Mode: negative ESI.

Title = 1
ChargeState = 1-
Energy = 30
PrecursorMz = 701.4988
  116.928 / 13
  249.222 / 13 = C17H29O-
  293.211 / 75 = C18H29O3-
  311.222 / 100 = C18H31O4-
  407.279 / 92 = C24H39O5-
  408.283 / 5
  654.602 / 13
  655.607 / 12
  683.487 / 16 = C42H67O7- (H2O lost)
  701.499 / 88 = C42H69O8- (precursor)
Call: Tentative composition C42H69O8-. Retention time: 6.6 min.

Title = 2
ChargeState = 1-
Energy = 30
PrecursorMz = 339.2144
  74.025 / 8
  225.222 / 3
  271.227 / 100 = C16H31O3- (CHNaO2 lost)
Call: Composition C17H32NaO5-; not identified further. This ion alone may not settle the call. Retention time: 6.5 min.

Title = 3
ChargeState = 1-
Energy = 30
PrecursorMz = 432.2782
  89.006 / 7 = C3H5OS-
  107.017 / 100 = C3H7O2S-
  237.222 / 2
  280.264 / 3
  324.254 / 6 = C19H34NO3- (C3H8O2S lost)
Call: C22H42NO5S-; most likely C22H43NO5S as [M-H]-. No structure assigned. Retention time: 6.0 min.
Ranked candidates for C22H43NO5S [M-H]-: 0.49 CCCCCCCCCCCCCCCC(=O)NC(CSCC(O)CO)C(=O)O | 0.06 CCCCCCCCCCCCCCCC(=O)NC(CSC(CO)CO)C(=O)O | 0.45 other

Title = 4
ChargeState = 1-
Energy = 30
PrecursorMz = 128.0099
  41.998 / 39 = CNO- (C2H2N2O2 lost)
  84.939 / 26
  85.004 / 12 = C2HN2O2- (HNCO lost)
  85.029 / 1
  128.010 / 100 = C3H2N3O3- (precursor)
Call: Composition C3H2N3O3-; not identified further. Retention time: 6.5 min.

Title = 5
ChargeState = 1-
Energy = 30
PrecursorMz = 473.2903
  175.040 / 100 = C10H7O3-
  193.050 / 9 = C10H9O4-
  297.243 / 10 = C18H33O3- (C10H8O3 lost)
  441.262 / 7
  473.288 / 80 = C28H41O6- (precursor)
Call: C28H41O6-; most likely C28H42O6 as [M-H]-. No structure assigned. Likely class: Cinnamic acids and derivatives. Retention time: 6.4 min.
Ranked candidates for C28H42O6 [M-H]-: 0.52 COc1cc(C=CC(=O)OCCCCCCCCC=CCCCCCCCC(=O)O)ccc1O | 0.10 COC(=O)C=CCCCCCCCCCCCCCCOC(=O)C=Cc1ccc(O)c(OC)c1 | 0.38 other

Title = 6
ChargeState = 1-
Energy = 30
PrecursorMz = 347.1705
  108.014 / 11
  121.867 / 12
  154.872 / 11
  195.138 / 27 = C12H19O2- (C4H8O6 lost)
  301.166 / 100 = C15H25O6- (CH2O2 lost)
Call: Composition C16H27O8-; not identified further. Retention time: 6.1 min.

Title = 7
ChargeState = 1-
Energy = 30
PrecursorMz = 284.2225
  74.025 / 100 = C2H4NO2-
  240.233 / 10 = C15H30NO- (CO2 lost)
  284.222 / 72 = C16H30NO3- (precursor)
Call: Gly-C14:0, CCCCCCCCCCCCCC(=O)NCC(=O)O or a close isomer (C16H31NO3, [M-H]-). Likely class: Carboxylic acids and derivatives. Retention time: 5.9 min.
Ranked candidates for C16H31NO3 [M-H]-: 0.97 Gly-C14:0, CCCCCCCCCCCCCC(=O)NCC(=O)O | 0.03 other

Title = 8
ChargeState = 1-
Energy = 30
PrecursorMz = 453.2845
  75.009 / 34 = C2H3O3-
  85.029 / 26 = C4H5O2-
  113.024 / 25 = C5H5O3-
  391.300 / 13
  393.279 / 11
  407.279 / 100 = C24H39O5- (CH2O2 lost)
  409.310 / 24
Call: Composition C25H41O7-; not identified further. Retention time: 5.9 min.

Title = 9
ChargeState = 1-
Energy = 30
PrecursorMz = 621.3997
  75.009 / 9 = C2H3O3-
  85.029 / 14 = C4H5O2-
  99.009 / 7 = C4H3O3-
  103.004 / 5 = C3H3O4-
  113.024 / 56 = C5H5O3-
  117.019 / 7 = C4H5O4-
  163.076 / 10 = C10H11O2-
  175.025 / 16 = C6H7O6-
  445.368 / 29 = C29H49O3- (C6H8O6 lost)
  621.400 / 100 = C35H57O9- (precursor)
Call: Composition C35H57O9-; not identified further. Retention time: 6.3 min.

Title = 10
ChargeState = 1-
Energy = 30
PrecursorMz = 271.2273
  225.222 / 22 = C15H29O- (CH2O2 lost)
  253.217 / 1
  271.227 / 100 = C16H31O3- (precursor)
Call: Composition C16H31O3-; not identified further. Retention time: 6.5 min.

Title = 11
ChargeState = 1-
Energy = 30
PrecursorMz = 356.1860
  149.097 / 1 = C10H13O-
  194.082 / 6 = C10H12NO3- (C11H14O lost)
  356.186 / 100 = C21H26NO4- (precursor)
Call: C21H26NO4-; most likely C21H27NO4 as [M-H]-. No structure assigned. Likely class: Benzene and substituted derivatives. Retention time: 6.4 min.

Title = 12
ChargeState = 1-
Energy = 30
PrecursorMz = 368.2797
  74.025 / 33 = C2H4NO2-
  104.035 / 20 = C3H6NO3-
  251.945 / 4
  263.239 / 11
  294.280 / 18 = C19H36NO- (C2H2O3 lost)
  306.280 / 34 = C20H36NO- (CH2O3 lost)
  320.259 / 34 = C20H34NO2- (CH4O2 lost)
  338.270 / 100 = C20H36NO3- (CH2O lost)
  344.758 / 4
  368.277 / 45 = C21H38NO4- (precursor)
Call: C21H38NO4-; most likely C21H39NO4 as [M-H]-. No structure assigned. Likely class: Carboxylic acids and derivatives. Retention time: 6.3 min.

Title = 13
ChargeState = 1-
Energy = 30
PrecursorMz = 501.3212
  59.014 / 2
  101.024 / 6 = C4H5O3-
  455.232 / 2
  455.316 / 100 = C29H43O4- (CH2O2 lost)
  456.318 / 4
Call: Tentative composition C30H45O6-. Retention time: 6.5 min.

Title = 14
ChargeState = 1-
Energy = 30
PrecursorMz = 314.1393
  100.933 / 3
  101.933 / 2
  114.933 / 1
  116.929 / 3
  145.924 / 1
  149.097 / 5 = C10H13O- (C8H7NO3 lost)
  152.035 / 13 = C7H6NO3- (C11H14O lost)
  267.268 / 5
  268.272 / 2
  314.139 / 100 = C18H20NO4- (precursor)
Call: C18H20NO4-; most likely C18H21NO4 as [M-H]-. No structure assigned. Retention time: 5.9 min.
Ranked candidates for C18H21NO4 [M-H]-: 0.12 Cc1cc([N+](=O)[O-])cc(Cc2cc(C(C)(C)C)ccc2O)c1O (in silico) | 0.88 other

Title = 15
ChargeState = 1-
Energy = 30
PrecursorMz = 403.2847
  116.929 / 1
  124.007 / 3
  149.097 / 1
  273.222 / 3 = C19H29O- (C6H10O3 lost)
  341.286 / 4
  343.265 / 1
  359.294 / 46 = C24H39O2- (CO2 lost)
  385.078 / 2
  385.274 / 14 = C25H37O3- (H2O lost)
  403.284 / 100 = C25H39O4- (precursor)
Call: C25H39O4-; most likely C25H40O4 as [M-H]-. No structure assigned. Retention time: 6.1 min.

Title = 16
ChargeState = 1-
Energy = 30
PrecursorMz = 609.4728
  295.227 / 20 = C18H31O3-
  313.238 / 100 = C18H33O4-
  314.242 / 3
  609.476 / 15 = C36H65O7- (precursor)
Call: Composition C36H65O7-; not identified further. Retention time: 6.5 min.

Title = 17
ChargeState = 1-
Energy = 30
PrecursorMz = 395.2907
  70.030 / 7 = C3H4NO-
  96.009 / 5 = C4H2NO2-
  114.019 / 28 = C4H4NO3-
  116.929 / 5
  131.046 / 20 = C4H7N2O3-
  152.995 / 9
  280.264 / 25 = C18H34NO- (C4H5NO3 lost)
  351.301 / 9 = C21H39N2O2- (CO2 lost)
  377.280 / 100 = C22H37N2O3- (H2O lost)
  395.292 / 53 = C22H39N2O4- (precursor)
Call: Composition C22H39N2O4-; not identified further. Likely class: Carboxylic acids and derivatives. Retention time: 6.1 min.

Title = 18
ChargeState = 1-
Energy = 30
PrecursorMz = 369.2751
  70.030 / 8 = C3H4NO-
  96.009 / 4
  114.019 / 29 = C4H4NO3-
  116.929 / 4
  131.046 / 20 = C4H7N2O3-
  254.249 / 25 = C16H32NO- (C4H5NO3 lost)
  307.277 / 3
  325.285 / 10 = C19H37N2O2- (CO2 lost)
  351.264 / 100 = C20H35N2O3- (H2O lost)
  369.276 / 62 = C20H37N2O4- (precursor)
Call: Composition C20H37N2O4-; not identified further. Retention time: 6.0 min.

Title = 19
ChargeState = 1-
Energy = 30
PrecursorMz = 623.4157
  75.009 / 11 = C2H3O3-
  85.029 / 15 = C4H5O2-
  99.009 / 8 = C4H3O3-
  113.024 / 58 = C5H5O3-
  117.019 / 7 = C4H5O4-
  175.024 / 21 = C6H7O6-
  446.375 / 7
  447.383 / 100 = C29H51O3- (C6H8O6 lost)
  448.387 / 7
  623.415 / 84 = C35H59O9- (precursor)
Call: Composition C35H59O9-; not identified further. Likely class: Prenol lipids. Retention time: 6.5 min.

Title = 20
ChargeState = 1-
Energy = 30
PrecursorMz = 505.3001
  71.014 / 6 = C3H3O2-
  75.009 / 5 = C2H3O3-
  99.008 / 8 = C4H3O3-
  113.024 / 27 = C5H5O3-
  157.014 / 5 = C6H5O5-
  205.071 / 5 = C8H13O6-
  249.061 / 39 = C9H13O8-
  255.232 / 100 = C16H31O2-
  267.070 / 11
  459.350 / 5
Call: Composition C25H45O10-; not identified further. Retention time: 5.9 min.

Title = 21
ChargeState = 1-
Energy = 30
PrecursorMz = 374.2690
  91.055 / 15 = C7H7-
  97.931 / 3
  114.934 / 4
  147.045 / 14 = C9H7O2-
  164.071 / 98 = C9H10NO2-
  226.217 / 20 = C14H28NO- (C9H8O2 lost)
  238.217 / 9 = C15H28NO- (C8H8O2 lost)
  291.284 / 2
  330.282 / 3
  374.269 / 100 = C23H36NO3- (precursor)
Call: N-Tetradecanoylphenylalanine, CCCCCCCCCCCCCC(=O)NC(Cc1ccccc1)C(=O)O or a close isomer (C23H37NO3, [M-H]-). Retention time: 6.4 min.
Ranked candidates for C23H37NO3 [M-H]-: 0.47 N-Tetradecanoylphenylalanine, CCCCCCCCCCCCCC(=O)NC(Cc1ccccc1)C(=O)O | 0.53 other

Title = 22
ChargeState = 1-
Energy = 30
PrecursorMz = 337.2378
  275.237 / 19 = C19H31O- (CH2O3 lost)
  293.248 / 100 = C19H33O2- (CO2 lost)
  294.251 / 2
  319.227 / 2
  337.238 / 12 = C20H33O4- (precursor)
Call: C20H33O4-; most likely C20H34O4 as [M-H]-. No structure assigned. Retention time: 5.9 min.

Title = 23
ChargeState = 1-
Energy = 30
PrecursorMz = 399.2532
  136.053 / 3
  149.060 / 80 = C9H9O2-
  340.240 / 6
  355.263 / 25 = C24H35O2- (CO2 lost)
  369.274 / 4
  381.242 / 4 = C25H33O3- (H2O lost)
  399.253 / 100 = C25H35O4- (precursor)
Call: C25H35O4-; most likely C25H36O4 as [M-H]-. No structure assigned. Retention time: 6.0 min.

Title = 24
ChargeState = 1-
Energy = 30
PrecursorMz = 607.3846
  75.009 / 19 = C2H3O3-
  85.029 / 22 = C4H5O2-
  99.008 / 14 = C4H3O3-
  103.004 / 8 = C3H3O4-
  113.024 / 100 = C5H5O3-
  117.019 / 10 = C4H5O4-
  149.060 / 15 = C9H9O2-
  175.025 / 30 = C6H7O6-
  311.222 / 11 = C18H31O4-
  431.352 / 59 = C28H47O3- (C6H8O6 lost)
Call: Composition C34H55O9-; not identified further. Retention time: 6.2 min.

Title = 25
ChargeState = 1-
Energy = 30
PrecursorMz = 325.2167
  107.050 / 2 = C7H7O-
  149.097 / 6 = C10H13O- (C12H16O lost)
  163.112 / 7 = C11H15O- (C11H14O lost)
  205.159 / 3 = C14H21O- (C8H8O lost)
  325.216 / 100 = C22H29O2- (precursor)
Call: C22H29O2-; most likely C22H30O2 as [M-H]-. No structure assigned. Retention time: 6.4 min.
Ranked candidates for C22H30O2 [M-H]-: 0.15 Cc1cc(Cc2cc(C)cc(C(C)(C)C)c2O)c(O)c(C(C)C)c1 | 0.06 2,4-ditert-butyl-6-[(2-hydroxy-5-methylphenyl)methyl]phenol, Cc1ccc(O)c(Cc2cc(C(C)(C)C)cc(C(C)(C)C)c2O)c1 | 0.03 2,6-ditert-butyl-4-[(2-hydroxy-5-methylphenyl)methyl]phenol, Cc1ccc(O)c(Cc2cc(C(C)(C)C)c(O)c(C(C)(C)C)c2)c1 | 0.76 other

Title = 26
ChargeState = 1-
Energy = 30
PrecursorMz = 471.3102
  100.933 / 40
  101.934 / 2
  109.066 / 5 = C7H9O-
  355.299 / 6 = C25H39O- (C4H4O4 lost)
  383.331 / 7 = C27H43O- (C2O4 lost)
  409.310 / 6 = C28H41O2- (CH2O3 lost)
  427.321 / 100 = C28H43O3- (CO2 lost)
  428.325 / 3
  471.310 / 47 = C29H43O5- (precursor)
Call: C29H43O5-; most likely C29H44O5 as [M-H]-. No structure assigned. Retention time: 6.4 min.

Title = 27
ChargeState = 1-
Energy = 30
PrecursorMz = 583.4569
  269.212 / 21 = C16H29O3-
  287.222 / 17 = C16H31O4-
  313.238 / 100 = C18H33O4-
  314.242 / 3
  583.456 / 61 = C34H63O7- (precursor)
Call: Composition C34H63O7-; not identified further. Retention time: 6.1 min.

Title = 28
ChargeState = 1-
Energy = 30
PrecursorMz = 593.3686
  75.009 / 16 = C2H3O3-
  85.029 / 21 = C4H5O2-
  99.009 / 11 = C4H3O3-
  103.003 / 7 = C3H3O4-
  113.024 / 100 = C5H5O3-
  117.019 / 10 = C4H5O4-
  129.019 / 7 = C5H5O4-
  175.024 / 30 = C6H7O6-
  417.336 / 49 = C27H45O3- (C6H8O6 lost)
  593.369 / 98 = C33H53O9- (precursor)
Call: Composition C33H53O9-; not identified further. Retention time: 6.0 min.

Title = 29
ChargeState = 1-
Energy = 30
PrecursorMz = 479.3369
  196.037 / 10
  283.263 / 100 = C18H35O2- (C10H12O4 lost)
  433.331 / 62 = C27H45O4- (CH2O2 lost)
  434.336 / 3
Call: Composition C28H47O6-; not identified further. Retention time: 6.2 min.

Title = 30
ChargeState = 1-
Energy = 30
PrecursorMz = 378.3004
  73.032 / 4
  116.072 / 92 = C5H10NO2-
  116.929 / 4
  334.310 / 11 = C22H40NO- (CO2 lost)
  378.300 / 100 = C23H40NO3- (precursor)
Call: C23H40NO3-; most likely C23H41NO3 as [M-H]-. No structure assigned. Retention time: 6.6 min.

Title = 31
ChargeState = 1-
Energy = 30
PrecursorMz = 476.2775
  52.921 / 4
  78.959 / 7 = O3P-
  116.929 / 1
  152.996 / 18 = C3H6O5P-
  164.836 / 1
  171.006 / 16 = C3H8O6P-
  283.264 / 3 = C18H35O2- (C5H8NO5P lost)
  339.956 / 1
  402.240 / 7 = C20H37NO5P- (C3H6O2 lost)
  476.277 / 100 = C23H43NO7P- (precursor)
Call: Composition C23H43NO7P-; not identified further. Retention time: 6.1 min.

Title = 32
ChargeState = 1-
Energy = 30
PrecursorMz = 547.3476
  59.014 / 29 = C2H3O2-
  71.014 / 15 = C3H3O2-
  73.030 / 14 = C3H5O2-
  85.030 / 13 = C4H5O2-
  101.024 / 100 = C4H5O3-
  113.024 / 54 = C5H5O3-
  133.051 / 17 = C5H9O4-
  161.045 / 60 = C6H9O5-
  235.081 / 14 = C9H15O7-
  265.252 / 12
Call: Composition C28H51O10-; not identified further. Retention time: 6.5 min.

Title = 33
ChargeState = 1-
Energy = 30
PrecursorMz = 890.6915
  101.024 / 41 = C4H5O3-
  113.024 / 22 = C5H5O3-
  119.035 / 43 = C4H7O4-
  179.055 / 12 = C6H11O6-
  383.351 / 10
  436.377 / 17
  437.381 / 22
  438.393 / 100 = C27H52NO3-
  682.633 / 23 = C42H84NO5-
  844.683 / 16
Call: Composition C49H96NO12-; not identified further. Retention time: 6.6 min.

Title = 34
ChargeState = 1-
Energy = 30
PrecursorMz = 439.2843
  116.928 / 6
  149.060 / 100 = C9H9O2-
  160.842 / 7
  162.839 / 26
  380.271 / 8
  395.295 / 43 = C27H39O2- (CO2 lost)
  396.300 / 2
  439.283 / 29 = C28H39O4- (precursor)
Call: C28H39O4-; most likely C28H40O4 as [M-H]-. No structure assigned. Retention time: 6.4 min.
Ranked candidates for C28H40O4 [M-H]-: 0.12 13'-carboxy-gamma-tocotrienol, CC(=CCCC(C)=CCCC1(C)CCc2cc(O)c(C)c(C)c2O1)CCC=C(C)C(=O)O | 0.09 CC(=CCCC(C)=CCCC1(C)CCc2c(C)c(O)cc(C)c2O1)CCC=C(C)C(=O)O | 0.79 other

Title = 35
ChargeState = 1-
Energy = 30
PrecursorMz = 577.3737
  75.009 / 5 = C2H3O3-
  85.029 / 2 = C4H5O2-
  95.014 / 1 = C5H3O2-
  113.024 / 3 = C5H5O3-
  116.928 / 1
  157.014 / 1 = C6H5O5-
  175.024 / 1 = C6H7O6-
  559.364 / 1 = C33H51O7- (H2O lost)
  577.373 / 100 = C33H53O8- (precursor)
Call: C33H53O8-; most likely C33H54O8 as [M-H]-. No structure assigned. Retention time: 5.9 min.
Ranked candidates for C33H54O8 [M-H]-: 0.05 CC(C)CC(=O)CC(C)C1CCC2C3CCC4CC(OC5OC(C(=O)O)C(O)C(O)C5O)CCC4(C)C3CCC12C | 0.05 CC(CCCC(C)(C)O)C1CCC2C3CC=C4CC(OC5OC(C(=O)O)C(O)C(O)C5O)CCC4(C)C3CCC12C (in silico) | 0.90 other

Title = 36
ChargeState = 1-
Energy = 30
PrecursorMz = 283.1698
  107.050 / 22 = C7H7O- (C12H16O lost)
  163.112 / 26 = C11H15O- (C8H8O lost)
  283.170 / 100 = C19H23O2- (precursor)
Call: C19H23O2-; most likely C19H24O2 as [M-H]-. No structure assigned. Retention time: 6.0 min.
Ranked candidates for C19H24O2 [M-H]-: 0.47 Cc1ccc(O)c(Cc2cc(C)cc(C(C)(C)C)c2O)c1 | 0.53 other

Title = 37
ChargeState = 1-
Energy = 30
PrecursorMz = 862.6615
  101.024 / 32 = C4H5O3-
  113.024 / 18 = C5H5O3-
  116.928 / 8
  119.035 / 38 = C4H7O4-
  179.056 / 10 = C6H11O6-
  355.321 / 10 = C22H43O3-
  410.363 / 100 = C25H48NO3-
  411.367 / 6
  654.602 / 18 = C40H80NO5-
  816.654 / 14 = C46H90NO10- (CH2O2 lost)
Call: Composition C47H92NO12-; not identified further. Retention time: 6.3 min.

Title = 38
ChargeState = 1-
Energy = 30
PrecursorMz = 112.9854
  44.998 / 100 = CHO2- (CHNaO2 lost)
  68.996 / 14 = CH2NaO2- (CO2 lost)
  85.029 / 5
  112.985 / 10 = C2H2NaO4- (precursor)
Call: Composition C2H2NaO4-; not identified further. This ion alone may not settle the call. Retention time: 6.4 min.

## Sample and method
Source: Mus musculus
Acquired on: Thermo Orbitrap Exploris 120
Time: 8 weeks
Strain: C57BL/6J
Extract: 80% methanol-water
Treatment: sodium fluoride (gavage)
Material: ileal contents
Dose: 24 mg/kg
Data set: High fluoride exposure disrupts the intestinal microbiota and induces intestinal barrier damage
